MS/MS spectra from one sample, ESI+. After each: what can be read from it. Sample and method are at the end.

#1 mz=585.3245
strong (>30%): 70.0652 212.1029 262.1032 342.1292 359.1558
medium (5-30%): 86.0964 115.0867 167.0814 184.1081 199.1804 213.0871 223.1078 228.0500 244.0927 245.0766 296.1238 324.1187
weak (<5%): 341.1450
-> C26H45N6O9+; most likely C26H44N6O9 as [M+H]+. No structure assigned. Class: Polypeptides. It comes off at 2.7 min.
Assigned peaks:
- 70.0652 C4H8N+
- 86.0964 C5H12N+
- 115.0867 C5H11N2O+
- 167.0814 C8H11N2O2+
- 184.1081 C8H14N3O2+
- 199.1804 C11H23N2O+
- 212.1029 C9H14N3O3+
- 213.0871 C9H13N2O4+
- 223.1078 C11H15N2O3+
- 228.0500 C9H10NO6+
- 244.0927 C9H14N3O5+
- 245.0766 C9H13N2O6+
- 262.1032 C9H16N3O6+
- 296.1238 C13H18N3O5+
- 324.1187 C14H18N3O6+
- 341.1450 C14H21N4O6+
- 342.1292 C14H20N3O7+
- 359.1558 C14H23N4O7+

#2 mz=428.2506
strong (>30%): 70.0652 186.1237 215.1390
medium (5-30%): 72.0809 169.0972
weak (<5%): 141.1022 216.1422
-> C19H34N5O6+; most likely C19H33N5O6 as [M+H]+. No structure assigned. It comes off at 2.8 min.
Assigned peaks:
- 70.0652 C4H8N+
- 72.0809 C4H10N+
- 141.1022 C7H13N2O+
- 169.0972 C8H13N2O2+
- 186.1237 C8H16N3O2+
- 215.1390 C10H19N2O3+
Chance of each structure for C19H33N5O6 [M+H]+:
- CC(C)C(NC(=O)C1CCCN1C(=O)C(NC(=O)C(N)CC(N)=O)C(C)C)C(=O)O (in silico) (8%)
- CC(N)C(=O)NC(C)C(=O)NC(C)C(=O)N1CCCC1C(=O)NC(C(=O)O)C(C)C (5%)
- none of these (87%)

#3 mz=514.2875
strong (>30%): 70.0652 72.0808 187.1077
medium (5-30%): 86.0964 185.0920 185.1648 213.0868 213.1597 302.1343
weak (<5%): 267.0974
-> C23H40N5O8+; most likely C23H39N5O8 as [M+H]+. No structure assigned. Class: Polypeptides. It comes off at 2.8 min.
Assigned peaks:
- 70.0652 C4H8N+
- 72.0808 C4H10N+
- 86.0964 C5H12N+
- 185.0920 C8H13N2O3+
- 185.1648 C10H21N2O+
- 187.1077 C8H15N2O3+
- 213.0868 C9H13N2O4+
- 213.1597 C11H21N2O2+
- 267.0974 C12H15N2O5+
- 302.1343 C12H20N3O6+

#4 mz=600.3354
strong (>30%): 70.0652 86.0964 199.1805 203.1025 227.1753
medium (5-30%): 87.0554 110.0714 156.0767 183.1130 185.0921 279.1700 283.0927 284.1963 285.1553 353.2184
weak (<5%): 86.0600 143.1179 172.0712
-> C26H46N7O9+; most likely C26H45N7O9 as [M+H]+. No structure assigned. Class: Polypeptides. It comes off at 2.8 min.
Assigned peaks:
- 70.0652 C4H8N+
- 86.0600 C4H8NO+
- 86.0964 C5H12N+
- 87.0554 C3H7N2O+
- 110.0714 C5H8N3+
- 143.1179 C7H15N2O+
- 156.0767 C6H10N3O2+
- 172.0712 C6H10N3O3+
- 183.1130 C9H15N2O2+
- 185.0921 C8H13N2O3+
- 199.1805 C11H23N2O+
- 203.1025 C8H15N2O4+
- 227.1753 C12H23N2O2+
- 279.1700 C15H23N2O3+
- 283.0927 C12H15N2O6+
- 284.1963 C14H26N3O3+
- 353.2184 C17H29N4O4+

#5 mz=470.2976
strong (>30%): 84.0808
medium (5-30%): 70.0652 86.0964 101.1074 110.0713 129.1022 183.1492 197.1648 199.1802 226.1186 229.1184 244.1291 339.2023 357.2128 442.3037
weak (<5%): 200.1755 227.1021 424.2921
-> C22H40N5O6+; most likely C22H39N5O6 as [M+H]+. No structure assigned. It comes off at 2.8 min.
Assigned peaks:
- 70.0652 C4H8N+
- 84.0808 C5H10N+
- 86.0964 C5H12N+
- 101.1074 C5H13N2+
- 110.0713 C5H8N3+
- 129.1022 C6H13N2O+
- 183.1492 C10H19N2O+
- 197.1648 C11H21N2O+
- 199.1802 C11H23N2O+
- 200.1755 C10H22N3O+
- 226.1186 C10H16N3O3+
- 227.1021 C10H15N2O4+
- 229.1184 C10H17N2O4+
- 244.1291 C10H18N3O4+
- 339.2023 C16H27N4O4+
- 357.2128 C16H29N4O5+
- 424.2921 C21H38N5O4+
- 442.3037 C21H40N5O5+

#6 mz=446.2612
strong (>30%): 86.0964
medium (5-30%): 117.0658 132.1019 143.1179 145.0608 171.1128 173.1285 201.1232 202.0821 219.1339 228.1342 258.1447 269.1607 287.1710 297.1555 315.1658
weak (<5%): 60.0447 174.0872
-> C19H36N5O7+; most likely C19H35N5O7 as [M+H]+. No structure assigned. Class: Polypeptides. It comes off at 2.8 min.
Assigned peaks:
- 60.0447 C2H6NO+
- 86.0964 C5H12N+
- 117.0658 C4H9N2O2+
- 132.1019 C6H14NO2+
- 143.1179 C7H15N2O+
- 145.0608 C5H9N2O3+
- 171.1128 C8H15N2O2+
- 173.1285 C8H17N2O2+
- 174.0872 C6H12N3O3+
- 201.1232 C9H17N2O3+
- 202.0821 C7H12N3O4+
- 219.1339 C9H19N2O4+
- 228.1342 C10H18N3O3+
- 258.1447 C11H20N3O4+
- 269.1607 C12H21N4O3+
- 287.1710 C12H23N4O4+
- 297.1555 C13H21N4O4+
- 315.1658 C13H23N4O5+

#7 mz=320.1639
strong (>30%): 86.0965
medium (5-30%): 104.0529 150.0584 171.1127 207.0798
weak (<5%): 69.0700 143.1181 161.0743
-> C13H26N3O4S+; most likely C13H25N3O4S as [M+H]+. No structure assigned. It comes off at 2.8 min.
Assigned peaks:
- 69.0700 C5H9+
- 86.0965 C5H12N+
- 104.0529 C4H10NS+
- 143.1181 C7H15N2O+
- 150.0584 C5H12NO2S+
- 161.0743 C6H13N2OS+
- 171.1127 C8H15N2O2+
- 207.0798 C7H15N2O3S+
Chance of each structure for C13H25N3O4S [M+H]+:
- Ile-Gly-Met, CCC(C)C(N)C(=O)NCC(=O)NC(CCSC)C(=O)O (49%)
- none of these (51%)

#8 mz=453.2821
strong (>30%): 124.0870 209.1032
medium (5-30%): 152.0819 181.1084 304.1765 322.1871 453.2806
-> C21H37N6O5+; most likely C21H36N6O5 as [M+H]+. No structure assigned. It comes off at 2.8 min.
Assigned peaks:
- 124.0870 C6H10N3+
- 152.0819 C7H10N3O+
- 181.1084 C8H13N4O+
- 209.1032 C9H13N4O2+
- 304.1765 C15H22N5O2+
- 322.1871 C15H24N5O3+
- 453.2806 C21H37N6O5+ (precursor)

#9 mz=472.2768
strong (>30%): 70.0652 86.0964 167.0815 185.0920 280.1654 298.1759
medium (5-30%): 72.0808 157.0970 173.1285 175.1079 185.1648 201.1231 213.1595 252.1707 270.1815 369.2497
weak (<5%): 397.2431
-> C21H38N5O7+; most likely C21H37N5O7 as [M+H]+. No structure assigned. Class: Polypeptides. It comes off at 2.8 min.
Assigned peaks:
- 70.0652 C4H8N+
- 72.0808 C4H10N+
- 86.0964 C5H12N+
- 157.0970 C7H13N2O2+
- 167.0815 C8H11N2O2+
- 173.1285 C8H17N2O2+
- 175.1079 C7H15N2O3+
- 185.0920 C8H13N2O3+
- 185.1648 C10H21N2O+
- 201.1231 C9H17N2O3+
- 213.1595 C11H21N2O2+
- 252.1707 C13H22N3O2+
- 270.1815 C13H24N3O3+
- 280.1654 C14H22N3O3+
- 298.1759 C14H24N3O4+
- 369.2497 C18H33N4O4+
Chance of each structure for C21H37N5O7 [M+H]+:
- CCC(C)C(NC(=O)C(CO)NC(=O)C1CCCN1)C(=O)NC(C(=O)NCC(=O)O)C(C)C (in silico) (10%)
- CC(C)CC(NC(=O)C(CO)NC(=O)C1CCCN1)C(=O)NC(C(=O)NCC(=O)O)C(C)C (in silico) (3%)
- none of these (87%)

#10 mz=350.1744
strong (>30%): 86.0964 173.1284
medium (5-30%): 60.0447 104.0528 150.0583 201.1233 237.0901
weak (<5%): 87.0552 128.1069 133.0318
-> C14H28N3O5S+; most likely C14H27N3O5S as [M+H]+. No structure assigned. Class: Carboxylic acids and derivatives. It comes off at 2.8 min.
Assigned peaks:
- 60.0447 C2H6NO+
- 86.0964 C5H12N+
- 87.0552 C3H7N2O+
- 104.0528 C4H10NS+
- 128.1069 C7H14NO+
- 133.0318 C5H9O2S+
- 150.0583 C5H12NO2S+
- 173.1284 C8H17N2O2+
- 201.1233 C9H17N2O3+
- 237.0901 C8H17N2O4S+
Chance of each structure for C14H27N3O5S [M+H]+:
- Ser-Ile-Met, CCC(C)C(NC(=O)C(N)CO)C(=O)NC(CCSC)C(=O)O (11%)
- Ser-Leu-Met, CSCCC(NC(=O)C(CC(C)C)NC(=O)C(N)CO)C(=O)O (6%)
- none of these (83%)

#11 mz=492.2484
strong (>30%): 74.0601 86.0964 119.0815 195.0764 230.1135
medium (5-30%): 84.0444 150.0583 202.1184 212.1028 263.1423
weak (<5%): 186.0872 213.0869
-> The ion is C20H38N5O7S+. It comes off at 2.9 min.
Assigned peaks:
- 74.0601 C3H8NO+
- 84.0444 C4H6NO+
- 86.0964 C5H12N+
- 119.0815 C4H11N2O2+
- 150.0583 C5H12NO2S+
- 186.0872 C7H12N3O3+
- 195.0764 C9H11N2O3+
- 202.1184 C8H16N3O3+
- 212.1028 C9H14N3O3+
- 213.0869 C9H13N2O4+
- 230.1135 C9H16N3O4+

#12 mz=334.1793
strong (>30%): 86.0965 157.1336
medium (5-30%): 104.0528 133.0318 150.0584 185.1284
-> C14H28N3O4S+; most likely C14H27N3O4S as [M+H]+. No structure assigned. Class: Polypeptides. It comes off at 2.9 min.
Assigned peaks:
- 86.0965 C5H12N+
- 104.0528 C4H10NS+
- 133.0318 C5H9O2S+
- 150.0584 C5H12NO2S+
- 157.1336 C8H17N2O+
- 185.1284 C9H17N2O2+
Chance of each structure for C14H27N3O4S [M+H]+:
- Ile-Ala-Met, CCC(C)C(N)C(=O)NC(C)C(=O)NC(CCSC)C(=O)O (50%)
- none of these (50%)

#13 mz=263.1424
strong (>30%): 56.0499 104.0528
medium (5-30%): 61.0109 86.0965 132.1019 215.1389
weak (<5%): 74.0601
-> C11H23N2O3S+; most likely C11H22N2O3S as [M+H]+. No structure assigned. It comes off at 2.9 min.
Assigned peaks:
- 56.0499 C3H6N+
- 61.0109 C2H5S+
- 74.0601 C3H8NO+
- 86.0965 C5H12N+
- 104.0528 C4H10NS+
- 132.1019 C6H14NO2+
- 215.1389 C10H19N2O3+
Chance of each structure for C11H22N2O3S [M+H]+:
- methionylisoleucine, CCC(C)C(NC(=O)C(N)CCSC)C(=O)O (42%)
- Met-Leu, CSCCC(N)C(=O)NC(CC(C)C)C(=O)O (17%)
- none of these (41%)

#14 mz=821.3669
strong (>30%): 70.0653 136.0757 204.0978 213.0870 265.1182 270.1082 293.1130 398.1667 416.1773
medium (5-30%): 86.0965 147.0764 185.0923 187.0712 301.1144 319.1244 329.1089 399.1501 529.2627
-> C36H53N8O14+; most likely C36H52N8O14 as [M+H]+. No structure assigned. Class: Polypeptides. It comes off at 2.9 min.
Assigned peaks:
- 70.0653 C4H8N+
- 86.0965 C5H12N+
- 136.0757 C8H10NO+
- 147.0764 C5H11N2O3+
- 185.0923 C8H13N2O3+
- 187.0712 C7H11N2O4+
- 204.0978 C7H14N3O4+
- 213.0870 C9H13N2O4+
- 265.1182 C13H17N2O4+
- 270.1082 C11H16N3O5+
- 293.1130 C14H17N2O5+
- 301.1144 C11H17N4O6+
- 329.1089 C12H17N4O7+

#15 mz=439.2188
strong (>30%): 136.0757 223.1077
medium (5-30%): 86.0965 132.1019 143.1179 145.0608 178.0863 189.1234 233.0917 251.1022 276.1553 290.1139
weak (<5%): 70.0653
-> C20H31N4O7+; most likely C20H30N4O7 as [M+H]+. No structure assigned. Class: Polypeptides. It comes off at 2.9 min.
Assigned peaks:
- 70.0653 C4H8N+
- 86.0965 C5H12N+
- 132.1019 C6H14NO2+
- 136.0757 C8H10NO+
- 143.1179 C7H15N2O+
- 145.0608 C5H9N2O3+
- 178.0863 C10H12NO2+
- 189.1234 C8H17N2O3+
- 223.1077 C11H15N2O3+
- 233.0917 C12H13N2O3+
- 251.1022 C12H15N2O4+
- 276.1553 C11H22N3O5+
- 290.1139 C14H16N3O4+

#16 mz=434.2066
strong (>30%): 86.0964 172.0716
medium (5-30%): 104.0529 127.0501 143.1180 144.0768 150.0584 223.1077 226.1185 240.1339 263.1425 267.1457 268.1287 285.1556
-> C17H32N5O6S+; most likely C17H31N5O6S as [M+H]+. No structure assigned. Class: Polypeptides. It comes off at 3.0 min.
Assigned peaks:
- 86.0964 C5H12N+
- 104.0529 C4H10NS+
- 127.0501 C5H7N2O2+
- 143.1180 C7H15N2O+
- 144.0768 C5H10N3O2+
- 150.0584 C5H12NO2S+
- 172.0716 C6H10N3O3+
- 223.1077 C11H15N2O3+
- 226.1185 C10H16N3O3+
- 240.1339 C11H18N3O3+
- 263.1425 C11H23N2O3S+
- 267.1457 C12H19N4O3+
- 268.1287 C12H18N3O4+
- 285.1556 C12H21N4O4+
Chance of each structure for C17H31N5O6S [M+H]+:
- CSCCC(NC(=O)C(CC(C)C)NC(=O)CNC(=O)C(N)CC(N)=O)C(=O)O (in silico) (20%)
- CCC(C)C(NC(=O)CNC(=O)C(N)CC(N)=O)C(=O)NC(CCSC)C(=O)O (in silico) (3%)
- none of these (77%)

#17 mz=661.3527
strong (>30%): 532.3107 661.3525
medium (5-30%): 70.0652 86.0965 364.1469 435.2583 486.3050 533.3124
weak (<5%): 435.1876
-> C30H50N6NaO9+; most likely C30H50N6O9 as [M+Na]+. No structure assigned. Class: Polypeptides. This ion alone may not settle the call. It comes off at 3.0 min.
Assigned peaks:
- 70.0652 C4H8N+
- 86.0965 C5H12N+
- 435.1876 C20H27N4O7+
- 532.3107 C25H43N5NaO6+
- 661.3525 C30H50N6NaO9+ (precursor)

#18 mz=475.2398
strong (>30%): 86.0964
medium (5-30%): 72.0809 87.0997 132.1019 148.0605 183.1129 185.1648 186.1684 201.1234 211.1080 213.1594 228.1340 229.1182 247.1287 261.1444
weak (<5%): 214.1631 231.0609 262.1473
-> C20H35N4O9+; most likely C20H34N4O9 as [M+H]+. No structure assigned. Class: Polypeptides. It comes off at 3.0 min.
Assigned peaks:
- 72.0809 C4H10N+
- 86.0964 C5H12N+
- 132.1019 C6H14NO2+
- 148.0605 C5H10NO4+
- 183.1129 C9H15N2O2+
- 185.1648 C10H21N2O+
- 201.1234 C9H17N2O3+
- 211.1080 C10H15N2O3+
- 213.1594 C11H21N2O2+
- 228.1340 C10H18N3O3+
- 229.1182 C10H17N2O4+
- 231.0609 C8H11N2O6+
- 247.1287 C10H19N2O5+
- 261.1444 C11H21N2O5+

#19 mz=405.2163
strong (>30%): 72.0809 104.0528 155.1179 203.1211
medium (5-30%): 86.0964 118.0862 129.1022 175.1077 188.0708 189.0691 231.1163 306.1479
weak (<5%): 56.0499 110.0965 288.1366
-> C17H33N4O5S+; most likely C17H32N4O5S as [M+H]+. No structure assigned. Class: Polypeptides. It comes off at 3.0 min.
Assigned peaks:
- 56.0499 C3H6N+
- 72.0809 C4H10N+
- 86.0964 C5H12N+
- 104.0528 C4H10NS+
- 110.0965 C7H12N+
- 118.0862 C5H12NO2+
- 129.1022 C6H13N2O+
- 155.1179 C8H15N2O+
- 175.1077 C7H15N2O3+
- 188.0708 C11H10NO2+
- 203.1211 C9H19N2OS+
- 231.1163 C10H19N2O2S+
- 306.1479 C12H24N3O4S+
Chance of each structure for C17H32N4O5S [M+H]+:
- CSCCC(NC(=O)C(N)C(C)C)C(=O)NCC(=O)NC(C(=O)O)C(C)C (in silico) (17%)
- none of these (83%)

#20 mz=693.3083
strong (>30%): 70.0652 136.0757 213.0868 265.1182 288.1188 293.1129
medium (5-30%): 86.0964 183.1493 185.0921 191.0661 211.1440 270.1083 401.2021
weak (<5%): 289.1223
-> C31H45N6O12+; most likely C31H44N6O12 as [M+H]+. No structure assigned. Class: Polypeptides. It comes off at 3.0 min.
Assigned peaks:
- 70.0652 C4H8N+
- 86.0964 C5H12N+
- 136.0757 C8H10NO+
- 183.1493 C10H19N2O+
- 185.0921 C8H13N2O3+
- 191.0661 C6H11N2O5+
- 211.1440 C11H19N2O2+
- 213.0868 C9H13N2O4+
- 265.1182 C13H17N2O4+
- 270.1083 C11H16N3O5+
- 288.1188 C11H18N3O6+
- 293.1129 C14H17N2O5+

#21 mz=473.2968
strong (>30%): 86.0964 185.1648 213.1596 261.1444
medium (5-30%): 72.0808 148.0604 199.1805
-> C22H41N4O7+; most likely C22H40N4O7 as [M+H]+. No structure assigned. It comes off at 3.0 min.
Assigned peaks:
- 72.0808 C4H10N+
- 86.0964 C5H12N+
- 148.0604 C5H10NO4+
- 185.1648 C10H21N2O+
- 199.1805 C11H23N2O+
- 213.1596 C11H21N2O2+
- 261.1444 C11H21N2O5+

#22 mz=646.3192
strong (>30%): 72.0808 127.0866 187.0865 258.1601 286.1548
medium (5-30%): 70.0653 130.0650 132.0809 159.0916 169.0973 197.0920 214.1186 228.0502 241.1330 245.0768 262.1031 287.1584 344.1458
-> The ion is C30H44N7O9+. It comes off at 3.0 min.
Assigned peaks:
- 70.0653 C4H8N+
- 72.0808 C4H10N+
- 127.0866 C6H11N2O+
- 130.0650 C9H8N+
- 132.0809 C9H10N+
- 159.0916 C10H11N2+
- 169.0973 C8H13N2O2+
- 187.0865 C11H11N2O+
- 197.0920 C9H13N2O3+
- 214.1186 C9H16N3O3+
- 228.0502 C9H10NO6+
- 241.1330 C15H17N2O+
- 245.0768 C9H13N2O6+
- 258.1601 C15H20N3O+
- 262.1031 C9H16N3O6+
- 286.1548 C16H20N3O2+

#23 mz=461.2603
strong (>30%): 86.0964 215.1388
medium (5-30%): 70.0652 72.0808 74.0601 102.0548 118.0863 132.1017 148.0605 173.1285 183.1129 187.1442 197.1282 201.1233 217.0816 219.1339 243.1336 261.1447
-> C20H37N4O8+; most likely C20H36N4O8 as [M+H]+. No structure assigned. It comes off at 3.0 min.
Assigned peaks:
- 70.0652 C4H8N+
- 72.0808 C4H10N+
- 74.0601 C3H8NO+
- 86.0964 C5H12N+
- 102.0548 C4H8NO2+
- 118.0863 C5H12NO2+
- 132.1017 C6H14NO2+
- 148.0605 C5H10NO4+
- 173.1285 C8H17N2O2+
- 183.1129 C9H15N2O2+
- 187.1442 C9H19N2O2+
- 197.1282 C10H17N2O2+
- 201.1233 C9H17N2O3+
- 215.1388 C10H19N2O3+
- 217.0816 C8H13N2O5+
- 219.1339 C9H19N2O4+
- 243.1336 C11H19N2O4+
- 261.1447 C11H21N2O5+

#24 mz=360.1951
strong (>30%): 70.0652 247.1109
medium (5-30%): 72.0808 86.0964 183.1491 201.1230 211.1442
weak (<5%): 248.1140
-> C16H30N3O4S+; most likely C16H29N3O4S as [M+H]+. No structure assigned. It comes off at 3.0 min.
Assigned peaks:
- 70.0652 C4H8N+
- 72.0808 C4H10N+
- 86.0964 C5H12N+
- 183.1491 C10H19N2O+
- 201.1230 C9H17N2O3+
- 211.1442 C11H19N2O2+
- 247.1109 C10H19N2O3S+

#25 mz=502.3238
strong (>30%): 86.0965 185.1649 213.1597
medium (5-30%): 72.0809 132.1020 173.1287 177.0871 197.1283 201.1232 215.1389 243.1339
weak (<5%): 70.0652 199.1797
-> C23H44N5O7+; most likely C23H43N5O7 as [M+H]+. No structure assigned. It comes off at 3.1 min.
Assigned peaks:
- 70.0652 C4H8N+
- 72.0809 C4H10N+
- 86.0965 C5H12N+
- 132.1020 C6H14NO2+
- 173.1287 C8H17N2O2+
- 177.0871 C6H13N2O4+
- 185.1649 C10H21N2O+
- 197.1283 C10H17N2O2+
- 199.1797 C11H23N2O+
- 201.1232 C9H17N2O3+
- 213.1597 C11H21N2O2+
- 215.1389 C10H19N2O3+
- 243.1339 C11H19N2O4+

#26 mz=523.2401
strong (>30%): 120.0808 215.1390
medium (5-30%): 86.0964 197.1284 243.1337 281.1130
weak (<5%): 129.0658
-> The ion is C24H35N4O9+. Class: Polypeptides. It comes off at 3.1 min.
Assigned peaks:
- 86.0964 C5H12N+
- 120.0808 C8H10N+
- 129.0658 C5H9N2O2+
- 197.1284 C10H17N2O2+
- 215.1390 C10H19N2O3+
- 243.1337 C11H19N2O4+
- 281.1130 C13H17N2O5+

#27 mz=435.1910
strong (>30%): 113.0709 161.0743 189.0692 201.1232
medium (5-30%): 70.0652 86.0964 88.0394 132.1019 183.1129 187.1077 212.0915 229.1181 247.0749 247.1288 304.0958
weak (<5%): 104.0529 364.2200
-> C17H31N4O7S+; most likely C17H30N4O7S as [M+H]+. No structure assigned. Class: Polypeptides. It comes off at 3.1 min.
Assigned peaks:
- 70.0652 C4H8N+
- 86.0964 C5H12N+
- 88.0394 C3H6NO2+
- 104.0529 C4H10NS+
- 113.0709 C5H9N2O+
- 132.1019 C6H14NO2+
- 161.0743 C6H13N2OS+
- 183.1129 C9H15N2O2+
- 187.1077 C8H15N2O3+
- 201.1232 C9H17N2O3+
- 212.0915 C10H14NO4+
- 229.1181 C10H17N2O4+
- 247.0749 C9H15N2O4S+
- 247.1288 C10H19N2O5+
- 304.0958 C11H18N3O5S+
Chance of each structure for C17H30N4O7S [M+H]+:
- CSCCC(NC(=O)CN)C(=O)NC(CC(=O)O)C(=O)NC(CC(C)C)C(=O)O (in silico) (13%)
- CCC(C)C(NC(=O)C(CC(=O)O)NC(=O)C(CCSC)NC(=O)CN)C(=O)O (in silico) (3%)
- none of these (84%)

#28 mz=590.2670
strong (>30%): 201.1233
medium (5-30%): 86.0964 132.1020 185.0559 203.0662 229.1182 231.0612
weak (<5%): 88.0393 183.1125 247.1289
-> C24H40N5O12+; most likely C24H39N5O12 as [M+H]+. No structure assigned. It comes off at 3.1 min.
Assigned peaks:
- 86.0964 C5H12N+
- 88.0393 C3H6NO2+
- 132.1020 C6H14NO2+
- 183.1125 C9H15N2O2+
- 185.0559 C7H9N2O4+
- 201.1233 C9H17N2O3+
- 203.0662 C7H11N2O5+
- 229.1182 C10H17N2O4+
- 231.0612 C8H11N2O6+
- 247.1289 C10H19N2O5+

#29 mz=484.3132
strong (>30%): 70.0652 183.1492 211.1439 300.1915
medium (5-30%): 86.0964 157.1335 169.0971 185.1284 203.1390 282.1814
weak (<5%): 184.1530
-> C23H42N5O6+; most likely C23H41N5O6 as [M+H]+. No structure assigned. Class: Polypeptides. It comes off at 3.1 min.
Assigned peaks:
- 70.0652 C4H8N+
- 86.0964 C5H12N+
- 157.1335 C8H17N2O+
- 169.0971 C8H13N2O2+
- 183.1492 C10H19N2O+
- 185.1284 C9H17N2O2+
- 203.1390 C9H19N2O3+
- 211.1439 C11H19N2O2+
- 282.1814 C14H24N3O3+
- 300.1915 C14H26N3O4+
Chance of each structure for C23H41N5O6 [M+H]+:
- CCC(C)C(N)C(=O)N1CCCC1C(=O)NC(C)C(=O)NC(C(=O)NC(C)C(=O)O)C(C)CC (in silico) (9%)
- CCC(C)C(NC(=O)C(C)NC(=O)C1CCCN1C(=O)C(N)CC(C)C)C(=O)NC(C)C(=O)O (in silico) (3%)
- none of these (88%)

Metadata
Species named by the depositors: Mammalia
Mass spectrometer: Q Exactive
This injection: method: LC-MS/MS, Q Exactive, DDA; material: in vitro digested food; extract: 50% methanol
Project: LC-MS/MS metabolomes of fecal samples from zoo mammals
